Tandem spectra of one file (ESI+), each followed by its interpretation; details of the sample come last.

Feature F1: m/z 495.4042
main peaks, over 10%: [79.0545 [C6H7+] 81.0701 [C6H9+] 83.0857 [C6H11+] 93.0700 [C7H9+] 95.0856 [C7H11+] 97.0649 [C6H9O+] 97.1012 [C7H13+] 109.1014 [C8H13+] 111.1168 [C8H15+] 121.1012 [C9H13+] 135.1168 [C10H15+] 139.1118 [C9H15O+] 213.1485 [C12H21O3+] 265.2529 [C18H33O+] 421.3668 [C27H49O3+] 495.4050 [C30H55O5+ (precursor)]]
other peaks, up to 10%: [83.0493 [C5H7O+] 85.0648 [C5H9O+] 85.1013 [C6H13+] 91.0540 [C7H7+] 91.9040 99.0805 [C6H11O+] 107.0856 [C8H11+] 113.0961 [C7H13O+] 123.1168 [C9H15+] 125.0961 [C8H13O+] 137.1322 [C10H17+] 149.1328 [C11H17+] 151.1483 [C11H19+] 157.1225 [C9H17O2+] 163.1480 [C12H19+] 165.1643 [C12H21+] 247.2437 339.2909 [C21H39O3+] 403.3571 [C27H47O2+] 447.3492]
ID: Tentative composition C30H55O5+. Elutes at 390 s.

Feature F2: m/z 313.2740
main peaks, over 10%: [81.0701 [C6H9+] 83.0857 [C6H11+] 85.1014 [C6H13+] 95.0857 [C7H11+] 109.1013 [C8H13+] 313.2744 [C19H37O3+ (precursor)]]
other peaks, up to 10%: [84.9598 89.0600 97.1011 [C7H13+] 99.0470 103.0755 [C5H11O2+] 123.1171 [C9H15+] 137.1322 [C10H17+] 192.9101 238.9170 239.2378 [C16H31O+] 248.8999 257.2488 [C16H33O2+] 266.9114]
ID: Ion formula C19H37O3+; adduct and structure open. Class: Glycerolipids. Elutes at 412 s.

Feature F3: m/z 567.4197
main peaks, over 10%: [81.0700 [C6H9+] 91.0543 [C7H7+] 93.0700 [C7H9+] 95.0857 [C7H11+] 105.0698 [C8H9+] 107.0856 [C8H11+] 109.1012 [C8H13+] 119.0856 [C9H11+] 121.1012 [C9H13+] 131.0855 [C10H11+] 133.1014 [C10H13+] 135.1168 [C10H15+] 143.0855 [C11H11+] 145.1012 [C11H13+] 147.1171 [C11H15+] 155.0857 [C12H11+] 157.1014 [C12H13+] 159.1170 [C12H15+] 161.1328 [C12H17+] 169.1013 [C13H13+] 171.1173 [C13H15+] 173.1326 [C13H17+] 175.1483 [C13H19+] 183.1173 [C14H15+] 185.1326 [C14H17+] 187.1485 [C14H19+] 193.1013 [C15H13+] 195.1170 [C15H15+] 197.1322 [C15H17+] 199.1484 [C15H19+] 201.1638 [C15H21+] 207.1173 [C16H15+] 209.1332 [C16H17+] 211.1485 [C16H19+] 221.1331 [C17H17+] 223.1479 [C17H19+]]
ID: Ion formula C40H55O2+; adduct and structure open. Class: Prenol lipids. Elutes at 443 s.

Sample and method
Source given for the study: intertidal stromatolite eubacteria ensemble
MS platform: Q Exactive
Preparation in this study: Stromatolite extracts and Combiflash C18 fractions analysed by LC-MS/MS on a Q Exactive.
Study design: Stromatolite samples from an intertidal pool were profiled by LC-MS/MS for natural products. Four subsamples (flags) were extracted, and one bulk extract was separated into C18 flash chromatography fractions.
Setting: intertidal pool
Project: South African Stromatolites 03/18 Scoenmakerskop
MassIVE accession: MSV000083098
